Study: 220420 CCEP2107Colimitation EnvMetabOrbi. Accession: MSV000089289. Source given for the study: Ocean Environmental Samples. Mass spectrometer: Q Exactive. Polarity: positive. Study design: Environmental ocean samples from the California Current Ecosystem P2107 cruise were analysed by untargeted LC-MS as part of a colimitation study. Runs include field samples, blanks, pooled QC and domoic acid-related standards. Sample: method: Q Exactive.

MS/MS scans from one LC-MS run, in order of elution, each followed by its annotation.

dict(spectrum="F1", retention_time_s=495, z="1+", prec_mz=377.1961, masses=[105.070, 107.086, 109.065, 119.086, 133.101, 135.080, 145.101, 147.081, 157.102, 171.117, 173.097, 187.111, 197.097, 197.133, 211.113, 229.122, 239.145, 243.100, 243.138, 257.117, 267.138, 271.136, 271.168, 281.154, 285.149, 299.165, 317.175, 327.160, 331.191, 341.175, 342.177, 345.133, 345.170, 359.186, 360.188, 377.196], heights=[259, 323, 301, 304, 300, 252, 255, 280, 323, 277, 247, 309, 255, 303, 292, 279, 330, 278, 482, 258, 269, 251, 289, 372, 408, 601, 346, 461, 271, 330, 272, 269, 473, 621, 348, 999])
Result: Ion formula C21H29O6+; adduct and structure open. Class: Prenol lipids.
Annotated peaks: m/z 105.070 C8H9+ | m/z 107.086 C8H11+ | m/z 109.065 C7H9O+ | m/z 119.086 C9H11+ | m/z 133.101 C10H13+ | m/z 135.080 C9H11O+ | m/z 145.101 C11H13+ | m/z 147.081 C10H11O+ | m/z 157.102 C12H13+ | m/z 171.117 C13H15+ | m/z 173.097 C12H13O+ | m/z 187.111 C13H15O+ | m/z 197.097 C14H13O+ | m/z 197.133 C15H17+ | m/z 229.122 C15H17O2+ | m/z 243.138 C16H19O2+ | m/z 257.117 C16H17O3+ | m/z 267.138 C18H19O2+ | m/z 281.154 C19H21O2+ (C2H8O4 lost) | m/z 285.149 C18H21O3+ (C3H8O3 lost) | m/z 299.165 C19H23O3+ (C2H6O3 lost) | m/z 317.175 C19H25O4+ (C2H4O2 lost) | m/z 327.160 C20H23O4+ (CH6O2 lost) | m/z 331.191 C20H27O4+ (CH2O2 lost) | m/z 341.175 C21H25O4+ (2 H2O lost) | m/z 345.170 C20H25O5+ (CH4O lost) | m/z 359.186 C21H27O5+ (H2O lost) | m/z 377.196 C21H29O6+ (precursor)

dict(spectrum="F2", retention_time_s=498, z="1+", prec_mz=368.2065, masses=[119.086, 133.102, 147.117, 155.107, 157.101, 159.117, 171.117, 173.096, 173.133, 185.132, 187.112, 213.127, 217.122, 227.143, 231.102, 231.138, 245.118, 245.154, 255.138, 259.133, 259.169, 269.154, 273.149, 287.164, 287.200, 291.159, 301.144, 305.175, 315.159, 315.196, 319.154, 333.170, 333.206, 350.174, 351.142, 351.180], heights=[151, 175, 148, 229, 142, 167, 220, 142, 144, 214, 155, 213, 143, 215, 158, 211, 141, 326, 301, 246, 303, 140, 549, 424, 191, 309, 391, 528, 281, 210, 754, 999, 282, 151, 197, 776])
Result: C19H30NO6+; most likely C19H26O6 as [M+NH4]+. No structure assigned.
Annotated peaks: m/z 119.086 C9H11+ | m/z 133.102 C10H13+ | m/z 147.117 C11H15+ | m/z 155.107 C9H15O2+ | m/z 157.101 C12H13+ | m/z 159.117 C12H15+ | m/z 171.117 C13H15+ | m/z 173.096 C12H13O+ | m/z 173.133 C13H17+ | m/z 185.132 C14H17+ | m/z 187.112 C13H15O+ | m/z 217.122 C14H17O2+ | m/z 227.143 C16H19O+ | m/z 231.138 C15H19O2+ | m/z 245.154 C16H21O2+ | m/z 255.138 C17H19O2+ | m/z 259.133 C16H19O3+ | m/z 259.169 C17H23O2+ | m/z 269.154 C18H21O2+ (CH9NO4 lost) | m/z 273.149 C17H21O3+ (C2H9NO3 lost) | m/z 287.164 C18H23O3+ (CH7NO3 lost) | m/z 291.159 C17H23O4+ (C2H7NO2 lost) | m/z 301.144 C18H21O4+ (CH9NO2 lost) | m/z 305.175 C18H25O4+ (CH5NO2 lost) | m/z 315.159 C19H23O4+ (2 H2O + NH3 lost) | m/z 319.154 C18H23O5+ (CH7NO lost) | m/z 333.170 C19H25O5+ (H2O + NH3 lost) | m/z 351.180 C19H27O6+ (NH3 lost)

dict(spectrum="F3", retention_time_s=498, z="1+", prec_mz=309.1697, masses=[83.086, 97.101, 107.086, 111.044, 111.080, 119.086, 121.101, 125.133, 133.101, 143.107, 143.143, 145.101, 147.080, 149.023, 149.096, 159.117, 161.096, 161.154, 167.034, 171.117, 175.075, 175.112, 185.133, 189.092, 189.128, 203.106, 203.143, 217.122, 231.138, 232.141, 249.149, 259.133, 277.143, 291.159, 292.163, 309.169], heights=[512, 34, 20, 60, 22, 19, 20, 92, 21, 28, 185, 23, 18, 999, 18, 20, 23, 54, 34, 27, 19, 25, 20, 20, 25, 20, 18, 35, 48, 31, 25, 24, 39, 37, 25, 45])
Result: C17H25O5+; most likely C17H24O5 as [M+H]+. No structure assigned.
Annotated peaks: m/z 83.086 C6H11+ | m/z 111.044 C6H7O2+ | m/z 125.133 C9H17+ | m/z 143.143 C9H19O+ | m/z 149.023 C8H5O3+ | m/z 161.154 C9H21O2+ | m/z 231.138 C15H19O2+ (C2H6O3 lost) | m/z 309.169 C17H25O5+ (precursor)

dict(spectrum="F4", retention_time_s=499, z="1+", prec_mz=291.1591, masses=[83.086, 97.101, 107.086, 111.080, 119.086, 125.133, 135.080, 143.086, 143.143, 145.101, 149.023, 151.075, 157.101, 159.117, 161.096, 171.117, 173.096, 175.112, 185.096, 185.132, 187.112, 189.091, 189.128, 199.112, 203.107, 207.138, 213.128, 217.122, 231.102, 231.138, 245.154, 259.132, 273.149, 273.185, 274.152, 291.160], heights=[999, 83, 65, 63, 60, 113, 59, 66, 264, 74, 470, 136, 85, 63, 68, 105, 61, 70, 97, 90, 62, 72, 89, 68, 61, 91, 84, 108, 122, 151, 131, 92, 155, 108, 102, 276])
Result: Ion formula C17H23O4+; adduct and structure open.
Annotated peaks: m/z 83.086 C6H11+ | m/z 97.101 C7H13+ | m/z 107.086 C8H11+ | m/z 111.080 C7H11O+ | m/z 119.086 C9H11+ | m/z 125.133 C9H17+ | m/z 135.080 C9H11O+ | m/z 143.086 C11H11+ | m/z 143.143 C9H19O+ | m/z 145.101 C11H13+ | m/z 149.023 C8H5O3+ | m/z 151.075 C9H11O2+ | m/z 157.101 C12H13+ | m/z 159.117 C12H15+ | m/z 161.096 C11H13O+ | m/z 171.117 C13H15+ | m/z 173.096 C12H13O+ | m/z 175.112 C12H15O+ | m/z 185.096 C13H13O+ | m/z 185.132 C14H17+ | m/z 187.112 C13H15O+ | m/z 189.091 C12H13O2+ | m/z 189.128 C13H17O+ | m/z 199.112 C14H15O+ (C3H8O3 lost) | m/z 203.107 C13H15O2+ (C4H8O2 lost) | m/z 207.138 C13H19O2+ (C4H4O2 lost) | m/z 213.128 C15H17O+ (C2H6O3 lost) | m/z 217.122 C14H17O2+ (C3H6O2 lost) | m/z 231.102 C14H15O3+ (C3H8O lost) | m/z 231.138 C15H19O2+ (C2H4O2 lost) | m/z 245.154 C16H21O2+ (CH2O2 lost) | m/z 259.132 C16H19O3+ (CH4O lost) | m/z 273.149 C17H21O3+ (H2O lost) | m/z 291.160 C17H23O4+ (precursor)

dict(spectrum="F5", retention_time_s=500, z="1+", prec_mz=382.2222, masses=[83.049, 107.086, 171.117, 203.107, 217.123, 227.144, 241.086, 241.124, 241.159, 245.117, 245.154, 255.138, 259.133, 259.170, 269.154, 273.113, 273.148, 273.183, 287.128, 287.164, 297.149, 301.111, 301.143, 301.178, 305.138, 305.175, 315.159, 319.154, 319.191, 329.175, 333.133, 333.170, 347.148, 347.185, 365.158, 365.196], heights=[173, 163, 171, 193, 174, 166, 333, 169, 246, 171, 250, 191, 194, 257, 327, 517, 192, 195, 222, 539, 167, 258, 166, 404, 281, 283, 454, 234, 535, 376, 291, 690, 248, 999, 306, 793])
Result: C20H32NO6+; most likely C20H28O6 as [M+NH4]+. No structure assigned.
Annotated peaks: m/z 83.049 C5H7O+ | m/z 107.086 C8H11+ | m/z 171.117 C13H15+ | m/z 203.107 C13H15O2+ | m/z 217.123 C14H17O2+ | m/z 241.159 C17H21O+ | m/z 245.154 C16H21O2+ | m/z 255.138 C17H19O2+ | m/z 259.170 C17H23O2+ | m/z 269.154 C18H21O2+ | m/z 273.148 C17H21O3+ | m/z 287.128 C17H19O4+ (C3H13NO2 lost) | m/z 287.164 C18H23O3+ (C2H9NO3 lost) | m/z 297.149 C19H21O3+ (CH11NO3 lost) | m/z 301.143 C18H21O4+ (C2H11NO2 lost) | m/z 305.138 C17H21O5+ (C3H11NO lost) | m/z 305.175 C18H25O4+ (C2H7NO2 lost) | m/z 315.159 C19H23O4+ (CH9NO2 lost) | m/z 319.154 C18H23O5+ (C2H9NO lost) | m/z 319.191 C19H27O4+ (CH5NO2 lost) | m/z 329.175 C20H25O4+ (2 H2O + NH3 lost) | m/z 333.170 C19H25O5+ (CH7NO lost) | m/z 347.185 C20H27O5+ (H2O + NH3 lost) | m/z 365.196 C20H29O6+ (NH3 lost)

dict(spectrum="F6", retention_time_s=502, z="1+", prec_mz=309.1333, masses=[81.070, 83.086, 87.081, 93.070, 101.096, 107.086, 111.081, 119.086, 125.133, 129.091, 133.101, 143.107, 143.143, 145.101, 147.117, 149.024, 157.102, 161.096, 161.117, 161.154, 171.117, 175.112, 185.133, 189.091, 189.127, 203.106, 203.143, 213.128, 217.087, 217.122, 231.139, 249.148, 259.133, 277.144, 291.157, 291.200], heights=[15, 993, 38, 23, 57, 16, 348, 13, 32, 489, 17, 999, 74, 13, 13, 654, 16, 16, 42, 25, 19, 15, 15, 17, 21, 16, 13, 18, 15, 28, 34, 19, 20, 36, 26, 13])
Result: C16H21O6+; most likely C16H20O6 as [M+H]+. No structure assigned.
Annotated peaks: m/z 83.086 C6H11+ | m/z 101.096 C6H13O+ | m/z 111.081 C7H11O+ | m/z 129.091 C7H13O2+ | m/z 143.107 C8H15O2+ | m/z 149.024 C8H5O3+ | m/z 161.117 C8H17O3+

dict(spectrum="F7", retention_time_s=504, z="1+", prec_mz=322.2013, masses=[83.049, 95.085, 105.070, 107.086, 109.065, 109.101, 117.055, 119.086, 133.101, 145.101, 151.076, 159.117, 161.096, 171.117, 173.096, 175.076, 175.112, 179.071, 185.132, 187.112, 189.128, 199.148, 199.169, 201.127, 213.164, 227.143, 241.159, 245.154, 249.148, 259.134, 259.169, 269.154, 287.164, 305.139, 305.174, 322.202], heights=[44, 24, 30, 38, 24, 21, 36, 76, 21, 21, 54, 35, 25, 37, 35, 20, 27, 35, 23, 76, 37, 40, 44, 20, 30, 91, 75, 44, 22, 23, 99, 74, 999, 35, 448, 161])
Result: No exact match. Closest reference: Psilostachyin B, C=C1C(=O)OC2C1CCC(C)=C1CCC(=O)OC12C ([M+NH4]+ 280.1543), shifted by +42.0470 (+C3H6). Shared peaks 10, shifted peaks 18. That gives C18H24O4 ([M+NH4]+). The formula is firmer than the structure.
Annotated peaks: m/z 105.070 C8H9+ | m/z 107.086 C8H11+ | m/z 109.101 C8H13+ | m/z 119.086 C9H11+ | m/z 133.101 C10H13+ | m/z 145.101 C11H13+ | m/z 159.117 C12H15+ | m/z 161.096 C11H13O+ | m/z 171.117 C13H15+ | m/z 175.076 C11H11O2+ | m/z 175.112 C12H15O+ | m/z 185.132 C14H17+ | m/z 187.112 C13H15O+ | m/z 189.128 C13H17O+ | m/z 199.148 C15H19+ | m/z 201.127 C14H17O+ | m/z 213.164 C16H21+ | m/z 227.143 C16H19O+ (C2H9NO3 lost) | m/z 241.159 C17H21O+ (CH7NO3 lost) | m/z 245.154 C16H21O2+ (C2H7NO2 lost) | m/z 259.169 C17H23O2+ (CH5NO2 lost) | m/z 269.154 C18H21O2+ (2 H2O + NH3 lost) | m/z 287.164 C18H23O3+ (H2O + NH3 lost) | m/z 305.174 C18H25O4+ (NH3 lost) | m/z 322.202 C18H28NO4+ (precursor)

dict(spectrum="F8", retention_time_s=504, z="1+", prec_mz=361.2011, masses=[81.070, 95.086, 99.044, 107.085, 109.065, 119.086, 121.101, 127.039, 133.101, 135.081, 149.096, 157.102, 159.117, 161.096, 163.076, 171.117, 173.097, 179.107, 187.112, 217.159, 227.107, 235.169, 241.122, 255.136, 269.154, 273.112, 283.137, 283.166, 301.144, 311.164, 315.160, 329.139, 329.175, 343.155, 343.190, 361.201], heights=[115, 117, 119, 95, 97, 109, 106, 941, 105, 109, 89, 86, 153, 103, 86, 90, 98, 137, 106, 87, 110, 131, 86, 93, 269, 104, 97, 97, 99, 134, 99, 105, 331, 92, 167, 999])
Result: Ion formula C21H29O5+; adduct and structure open.
Annotated peaks: m/z 81.070 C6H9+ | m/z 95.086 C7H11+ | m/z 99.044 C5H7O2+ | m/z 107.085 C8H11+ | m/z 109.065 C7H9O+ | m/z 119.086 C9H11+ | m/z 121.101 C9H13+ | m/z 127.039 C6H7O3+ | m/z 133.101 C10H13+ | m/z 135.081 C9H11O+ | m/z 149.096 C10H13O+ | m/z 157.102 C12H13+ | m/z 159.117 C12H15+ | m/z 161.096 C11H13O+ | m/z 163.076 C10H11O2+ | m/z 171.117 C13H15+ | m/z 173.097 C12H13O+ | m/z 179.107 C11H15O2+ | m/z 187.112 C13H15O+ | m/z 217.159 C15H21O+ | m/z 227.107 C15H15O2+ | m/z 235.169 C15H23O2+ | m/z 241.122 C16H17O2+ | m/z 269.154 C18H21O2+ (C3H8O3 lost) | m/z 273.112 C16H17O4+ (C5H12O lost) | m/z 301.144 C18H21O4+ (C3H8O lost) | m/z 311.164 C20H23O3+ (CH6O2 lost) | m/z 315.160 C19H23O4+ (C2H6O lost) | m/z 329.175 C20H25O4+ (CH4O lost) | m/z 343.190 C21H27O4+ (H2O lost) | m/z 361.201 C21H29O5+ (precursor)

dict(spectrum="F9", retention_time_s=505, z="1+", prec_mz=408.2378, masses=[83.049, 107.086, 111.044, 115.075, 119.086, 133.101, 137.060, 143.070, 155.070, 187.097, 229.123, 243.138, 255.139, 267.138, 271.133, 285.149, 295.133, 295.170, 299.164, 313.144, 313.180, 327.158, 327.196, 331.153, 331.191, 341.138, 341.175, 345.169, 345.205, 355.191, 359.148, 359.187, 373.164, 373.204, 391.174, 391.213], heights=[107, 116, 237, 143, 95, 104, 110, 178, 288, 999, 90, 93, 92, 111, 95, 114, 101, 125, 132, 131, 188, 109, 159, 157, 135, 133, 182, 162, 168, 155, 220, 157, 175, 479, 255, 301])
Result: C22H34NO6+; most likely C22H30O6 as [M+NH4]+. No structure assigned.
Annotated peaks: m/z 83.049 C5H7O+ | m/z 107.086 C8H11+ | m/z 111.044 C6H7O2+ | m/z 115.075 C6H11O2+ | m/z 119.086 C9H11+ | m/z 133.101 C10H13+ | m/z 137.060 C8H9O2+ | m/z 143.070 C7H11O3+ | m/z 155.070 C8H11O3+ | m/z 187.097 C9H15O4+ | m/z 229.123 C15H17O2+ | m/z 243.138 C16H19O2+ | m/z 295.133 C19H19O3+ | m/z 295.170 C20H23O2+ | m/z 299.164 C19H23O3+ | m/z 313.144 C19H21O4+ (C3H13NO2 lost) | m/z 313.180 C20H25O3+ (C2H9NO3 lost) | m/z 327.158 C20H23O4+ (C2H11NO2 lost) | m/z 327.196 C21H27O3+ (CH7NO3 lost) | m/z 331.153 C19H23O5+ (C3H11NO lost) | m/z 331.191 C20H27O4+ (C2H7NO2 lost) | m/z 341.175 C21H25O4+ (CH9NO2 lost) | m/z 345.169 C20H25O5+ (C2H9NO lost) | m/z 355.191 C22H27O4+ (2 H2O + NH3 lost)

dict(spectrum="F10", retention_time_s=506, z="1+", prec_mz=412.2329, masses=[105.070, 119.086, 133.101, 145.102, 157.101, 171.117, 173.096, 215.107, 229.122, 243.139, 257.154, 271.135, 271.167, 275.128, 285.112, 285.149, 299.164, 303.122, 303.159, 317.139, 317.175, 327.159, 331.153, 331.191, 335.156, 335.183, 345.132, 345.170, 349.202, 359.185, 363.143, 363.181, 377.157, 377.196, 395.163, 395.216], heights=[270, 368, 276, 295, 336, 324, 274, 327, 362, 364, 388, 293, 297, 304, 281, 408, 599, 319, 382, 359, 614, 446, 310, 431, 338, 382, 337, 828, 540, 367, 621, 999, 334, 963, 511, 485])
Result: C21H34NO7+; most likely C21H30O7 as [M+NH4]+. No structure assigned.
Annotated peaks: m/z 105.070 C8H9+ | m/z 119.086 C9H11+ | m/z 133.101 C10H13+ | m/z 145.102 C11H13+ | m/z 157.101 C12H13+ | m/z 171.117 C13H15+ | m/z 173.096 C12H13O+ | m/z 215.107 C14H15O2+ | m/z 285.149 C18H21O3+ | m/z 299.164 C19H23O3+ | m/z 303.159 C18H23O4+ | m/z 317.139 C18H21O5+ (C3H13NO2 lost) | m/z 317.175 C19H25O4+ (C2H9NO3 lost) | m/z 327.159 C20H23O4+ (CH11NO3 lost) | m/z 331.191 C20H27O4+ (CH7NO3 lost) | m/z 345.170 C20H25O5+ (CH9NO2 lost) | m/z 349.202 C20H29O5+ (CH5NO2 lost) | m/z 359.185 C21H27O5+ (2 H2O + NH3 lost) | m/z 363.181 C20H27O6+ (CH7NO lost) | m/z 377.196 C21H29O6+ (H2O + NH3 lost)

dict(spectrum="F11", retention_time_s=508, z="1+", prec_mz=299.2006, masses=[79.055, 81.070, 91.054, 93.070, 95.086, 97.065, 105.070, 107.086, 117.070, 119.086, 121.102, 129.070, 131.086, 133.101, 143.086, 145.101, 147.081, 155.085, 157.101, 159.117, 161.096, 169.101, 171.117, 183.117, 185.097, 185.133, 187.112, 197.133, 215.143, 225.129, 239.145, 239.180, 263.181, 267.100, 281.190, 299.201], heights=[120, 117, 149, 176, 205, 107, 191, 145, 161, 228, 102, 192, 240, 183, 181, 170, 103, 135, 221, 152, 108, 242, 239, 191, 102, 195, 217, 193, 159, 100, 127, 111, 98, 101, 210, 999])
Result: Ion formula C20H27O2+; adduct and structure open.
Annotated peaks: m/z 79.055 C6H7+ | m/z 81.070 C6H9+ | m/z 91.054 C7H7+ | m/z 93.070 C7H9+ | m/z 95.086 C7H11+ | m/z 97.065 C6H9O+ | m/z 105.070 C8H9+ | m/z 107.086 C8H11+ | m/z 117.070 C9H9+ | m/z 119.086 C9H11+ | m/z 121.102 C9H13+ | m/z 129.070 C10H9+ | m/z 131.086 C10H11+ | m/z 133.101 C10H13+ | m/z 143.086 C11H11+ | m/z 145.101 C11H13+ | m/z 147.081 C10H11O+ | m/z 155.085 C12H11+ | m/z 157.101 C12H13+ | m/z 159.117 C12H15+ | m/z 161.096 C11H13O+ | m/z 169.101 C13H13+ | m/z 171.117 C13H15+ | m/z 183.117 C14H15+ | m/z 185.097 C13H13O+ | m/z 185.133 C14H17+ | m/z 187.112 C13H15O+ | m/z 197.133 C15H17+ | m/z 215.143 C15H19O+ (C5H8O lost) | m/z 239.180 C18H23+ (C2H4O2 lost) | m/z 281.190 C20H25O+ (H2O lost) | m/z 299.201 C20H27O2+ (precursor)

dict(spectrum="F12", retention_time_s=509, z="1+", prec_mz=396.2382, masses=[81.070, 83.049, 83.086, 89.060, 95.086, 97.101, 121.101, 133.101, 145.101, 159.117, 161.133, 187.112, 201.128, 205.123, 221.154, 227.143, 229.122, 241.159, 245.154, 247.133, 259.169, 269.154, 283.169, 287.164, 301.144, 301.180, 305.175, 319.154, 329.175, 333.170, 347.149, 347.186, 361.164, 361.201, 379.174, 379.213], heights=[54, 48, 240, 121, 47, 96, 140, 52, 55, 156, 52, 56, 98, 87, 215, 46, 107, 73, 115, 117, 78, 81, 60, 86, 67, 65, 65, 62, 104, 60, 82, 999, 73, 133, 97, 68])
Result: C21H34NO6+; most likely C21H30O6 as [M+NH4]+. No structure assigned.
Annotated peaks: m/z 81.070 C6H9+ | m/z 83.049 C5H7O+ | m/z 83.086 C6H11+ | m/z 95.086 C7H11+ | m/z 97.101 C7H13+ | m/z 121.101 C9H13+ | m/z 133.101 C10H13+ | m/z 145.101 C11H13+ | m/z 159.117 C12H15+ | m/z 161.133 C12H17+ | m/z 187.112 C13H15O+ | m/z 201.128 C14H17O+ | m/z 205.123 C13H17O2+ | m/z 221.154 C14H21O2+ | m/z 245.154 C16H21O2+ | m/z 247.133 C15H19O3+ | m/z 259.169 C17H23O2+ | m/z 269.154 C18H21O2+ | m/z 283.169 C19H23O2+ | m/z 287.164 C18H23O3+ | m/z 301.144 C18H21O4+ (C3H13NO2 lost) | m/z 301.180 C19H25O3+ (C2H9NO3 lost) | m/z 305.175 C18H25O4+ (C3H9NO2 lost) | m/z 319.154 C18H23O5+ (C3H11NO lost) | m/z 329.175 C20H25O4+ (CH9NO2 lost) | m/z 333.170 C19H25O5+ (C2H9NO lost) | m/z 347.186 C20H27O5+ (CH7NO lost) | m/z 361.201 C21H29O5+ (H2O + NH3 lost)

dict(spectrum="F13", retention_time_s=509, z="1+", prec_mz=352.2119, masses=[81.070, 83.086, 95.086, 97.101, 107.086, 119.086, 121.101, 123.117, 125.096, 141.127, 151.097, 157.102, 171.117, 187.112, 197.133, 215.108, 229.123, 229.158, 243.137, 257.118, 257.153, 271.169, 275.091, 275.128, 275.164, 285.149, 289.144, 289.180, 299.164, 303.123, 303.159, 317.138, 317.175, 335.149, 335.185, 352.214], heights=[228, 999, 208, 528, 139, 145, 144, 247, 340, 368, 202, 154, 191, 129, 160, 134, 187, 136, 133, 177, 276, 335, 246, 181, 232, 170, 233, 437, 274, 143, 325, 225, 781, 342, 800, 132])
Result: C19H30NO5+; most likely C19H26O5 as [M+NH4]+. No structure assigned.
Annotated peaks: m/z 81.070 C6H9+ | m/z 83.086 C6H11+ | m/z 95.086 C7H11+ | m/z 97.101 C7H13+ | m/z 107.086 C8H11+ | m/z 119.086 C9H11+ | m/z 121.101 C9H13+ | m/z 123.117 C9H15+ | m/z 125.096 C8H13O+ | m/z 141.127 C9H17O+ | m/z 151.097 C6H15O4+ | m/z 157.102 C12H13+ | m/z 171.117 C13H15+ | m/z 187.112 C13H15O+ | m/z 229.158 C16H21O+ | m/z 243.137 C16H19O2+ | m/z 257.118 C16H17O3+ (C3H13NO2 lost) | m/z 257.153 C17H21O2+ (C2H9NO3 lost) | m/z 271.169 C18H23O2+ (CH7NO3 lost) | m/z 275.128 C16H19O4+ (C3H11NO lost) | m/z 275.164 C17H23O3+ (C2H7NO2 lost) | m/z 285.149 C18H21O3+ (CH9NO2 lost) | m/z 289.144 C17H21O4+ (C2H9NO lost) | m/z 289.180 C18H25O3+ (CH5NO2 lost) | m/z 299.164 C19H23O3+ (2 H2O + NH3 lost) | m/z 303.159 C18H23O4+ (CH7NO lost) | m/z 317.175 C19H25O4+ (H2O + NH3 lost) | m/z 335.185 C19H27O5+ (NH3 lost) | m/z 352.214 C19H30NO5+ (precursor)

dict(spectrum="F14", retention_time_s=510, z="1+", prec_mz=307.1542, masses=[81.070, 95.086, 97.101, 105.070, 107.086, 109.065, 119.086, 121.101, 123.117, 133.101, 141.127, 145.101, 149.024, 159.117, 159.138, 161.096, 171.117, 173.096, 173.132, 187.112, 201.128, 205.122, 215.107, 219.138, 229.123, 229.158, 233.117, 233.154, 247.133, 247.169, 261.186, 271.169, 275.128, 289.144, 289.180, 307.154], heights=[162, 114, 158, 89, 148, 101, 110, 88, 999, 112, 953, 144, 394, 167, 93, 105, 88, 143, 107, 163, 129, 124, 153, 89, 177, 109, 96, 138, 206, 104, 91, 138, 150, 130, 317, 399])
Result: Ion formula C17H23O5+; adduct and structure open.
Annotated peaks: m/z 81.070 C6H9+ | m/z 95.086 C7H11+ | m/z 97.101 C7H13+ | m/z 105.070 C8H9+ | m/z 107.086 C8H11+ | m/z 109.065 C7H9O+ | m/z 119.086 C9H11+ | m/z 121.101 C9H13+ | m/z 123.117 C9H15+ | m/z 133.101 C10H13+ | m/z 141.127 C9H17O+ | m/z 145.101 C11H13+ | m/z 149.024 C8H5O3+ | m/z 159.117 C12H15+ | m/z 159.138 C9H19O2+ | m/z 161.096 C11H13O+ | m/z 171.117 C13H15+ | m/z 173.096 C12H13O+ | m/z 173.132 C13H17+ | m/z 187.112 C13H15O+ | m/z 201.128 C14H17O+ | m/z 205.122 C13H17O2+ | m/z 215.107 C14H15O2+ (C3H8O3 lost) | m/z 219.138 C14H19O2+ (C3H4O3 lost) | m/z 229.123 C15H17O2+ (C2H6O3 lost) | m/z 229.158 C16H21O+ (CH2O4 lost) | m/z 233.117 C14H17O3+ (C3H6O2 lost) | m/z 233.154 C15H21O2+ (C2H2O3 lost) | m/z 247.133 C15H19O3+ (C2H4O2 lost) | m/z 275.128 C16H19O4+ (CH4O lost) | m/z 289.144 C17H21O4+ (H2O lost) | m/z 307.154 C17H23O5+ (precursor)

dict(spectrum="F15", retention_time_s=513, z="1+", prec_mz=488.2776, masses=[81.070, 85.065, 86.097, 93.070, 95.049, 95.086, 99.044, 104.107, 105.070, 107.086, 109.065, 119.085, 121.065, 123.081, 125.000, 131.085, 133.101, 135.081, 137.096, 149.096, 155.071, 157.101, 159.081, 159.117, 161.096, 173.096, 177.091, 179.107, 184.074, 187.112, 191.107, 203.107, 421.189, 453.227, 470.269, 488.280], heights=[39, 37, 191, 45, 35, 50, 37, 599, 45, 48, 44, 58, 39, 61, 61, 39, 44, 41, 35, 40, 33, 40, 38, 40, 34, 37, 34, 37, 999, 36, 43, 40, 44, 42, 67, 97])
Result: Lipid: LPC 16:4 (C24H42NO7P, [M+H]+). The chain is known only by its carbons and double bonds.
Annotated peaks: m/z 86.097 C5H12N+ | m/z 93.070 C7H9+ | m/z 95.086 C7H11+ | m/z 104.107 C5H14NO+ | m/z 105.070 C8H9+ | m/z 107.086 C8H11+ | m/z 109.065 C7H9O+ | m/z 119.085 C9H11+ | m/z 123.081 C8H11O+ | m/z 125.000 C2H6O4P+ | m/z 133.101 C10H13+ | m/z 135.081 C9H11O+ | m/z 157.101 C12H13+ | m/z 184.074 C5H15NO4P+ | m/z 191.107 C12H15O2+ | m/z 488.280 C24H43NO7P+ (precursor)

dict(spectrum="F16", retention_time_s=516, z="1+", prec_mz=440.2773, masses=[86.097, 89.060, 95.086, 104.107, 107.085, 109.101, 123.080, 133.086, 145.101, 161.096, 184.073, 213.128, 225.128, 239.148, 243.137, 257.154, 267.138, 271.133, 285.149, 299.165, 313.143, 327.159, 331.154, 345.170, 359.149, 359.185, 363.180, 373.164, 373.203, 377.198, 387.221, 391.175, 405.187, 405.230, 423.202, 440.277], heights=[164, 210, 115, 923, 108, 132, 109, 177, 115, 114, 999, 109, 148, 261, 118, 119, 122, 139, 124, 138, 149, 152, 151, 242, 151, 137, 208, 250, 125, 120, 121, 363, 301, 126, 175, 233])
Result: Fragments are those of a lysophosphatidylcholine. Mass fits LPC 12:0, C20H42NO7P, as [M+H]+. The spectrum gives chain length, not branching or attachment site.
Annotated peaks: m/z 86.097 C5H12N+ | m/z 89.060 C4H9O2+ | m/z 95.086 C7H11+ | m/z 104.107 C5H14NO+ | m/z 107.085 C8H11+ | m/z 109.101 C8H13+ | m/z 123.080 C8H11O+ | m/z 133.086 C6H13O3+ | m/z 145.101 C11H13+ | m/z 161.096 C11H13O+ | m/z 184.073 C5H15NO4P+ | m/z 213.128 C15H17O+ | m/z 225.128 C16H17O+ | m/z 440.277 C20H43NO7P+ (precursor)

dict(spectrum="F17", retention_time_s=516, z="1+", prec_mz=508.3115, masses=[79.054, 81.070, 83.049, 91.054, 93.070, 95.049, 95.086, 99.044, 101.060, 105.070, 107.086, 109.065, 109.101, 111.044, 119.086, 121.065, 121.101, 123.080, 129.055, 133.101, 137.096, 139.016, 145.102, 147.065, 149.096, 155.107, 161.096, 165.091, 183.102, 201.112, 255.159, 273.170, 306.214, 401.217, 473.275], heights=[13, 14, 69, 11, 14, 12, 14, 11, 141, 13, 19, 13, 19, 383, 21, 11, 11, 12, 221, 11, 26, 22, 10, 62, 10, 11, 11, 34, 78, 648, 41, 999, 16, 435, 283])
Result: C24H46NO10+; most likely C24H42O10 as [M+NH4]+. No structure assigned.
Annotated peaks: m/z 83.049 C5H7O+ | m/z 101.060 C5H9O2+ | m/z 111.044 C6H7O2+ | m/z 129.055 C6H9O3+ | m/z 147.065 C6H11O4+ | m/z 183.102 C10H15O3+ | m/z 201.112 C10H17O4+ | m/z 255.159 C14H23O4+ | m/z 273.170 C14H25O5+ | m/z 473.275 C24H41O9+ (H2O + NH3 lost)
Ranked candidates for C24H42O10 [M+NH4]+: O=C(CCCCC(=O)OCCCCOC(=O)CCCCC(=O)OCCCCO)OCCCCO, p=40% | none of these, p=60%

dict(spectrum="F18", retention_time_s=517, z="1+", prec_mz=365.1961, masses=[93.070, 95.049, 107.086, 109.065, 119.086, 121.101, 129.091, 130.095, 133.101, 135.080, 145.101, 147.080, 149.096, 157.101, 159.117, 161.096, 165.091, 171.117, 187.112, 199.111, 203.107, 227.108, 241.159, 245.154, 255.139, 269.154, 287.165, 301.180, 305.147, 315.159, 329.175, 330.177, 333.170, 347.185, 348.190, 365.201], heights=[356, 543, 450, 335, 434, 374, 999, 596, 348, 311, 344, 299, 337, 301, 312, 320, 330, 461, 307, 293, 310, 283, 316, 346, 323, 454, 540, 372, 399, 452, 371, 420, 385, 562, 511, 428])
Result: Ion formula C20H29O6+; adduct and structure open.
Annotated peaks: m/z 93.070 C7H9+ | m/z 95.049 C6H7O+ | m/z 107.086 C8H11+ | m/z 109.065 C7H9O+ | m/z 119.086 C9H11+ | m/z 121.101 C9H13+ | m/z 129.091 C7H13O2+ | m/z 133.101 C10H13+ | m/z 135.080 C9H11O+ | m/z 145.101 C11H13+ | m/z 147.080 C10H11O+ | m/z 149.096 C10H13O+ | m/z 157.101 C12H13+ | m/z 159.117 C12H15+ | m/z 161.096 C11H13O+ | m/z 165.091 C10H13O2+ | m/z 171.117 C13H15+ | m/z 187.112 C13H15O+ | m/z 199.111 C14H15O+ | m/z 203.107 C13H15O2+ | m/z 241.159 C17H21O+ | m/z 245.154 C16H21O2+ | m/z 255.139 C17H19O2+ | m/z 269.154 C18H21O2+ (C2H8O4 lost) | m/z 287.165 C18H23O3+ (C2H6O3 lost) | m/z 301.180 C19H25O3+ (CH2O2 + H2O lost) | m/z 315.159 C19H23O4+ (CH6O2 lost) | m/z 329.175 C20H25O4+ (2 H2O lost) | m/z 333.170 C19H25O5+ (CH4O lost) | m/z 347.185 C20H27O5+ (H2O lost)
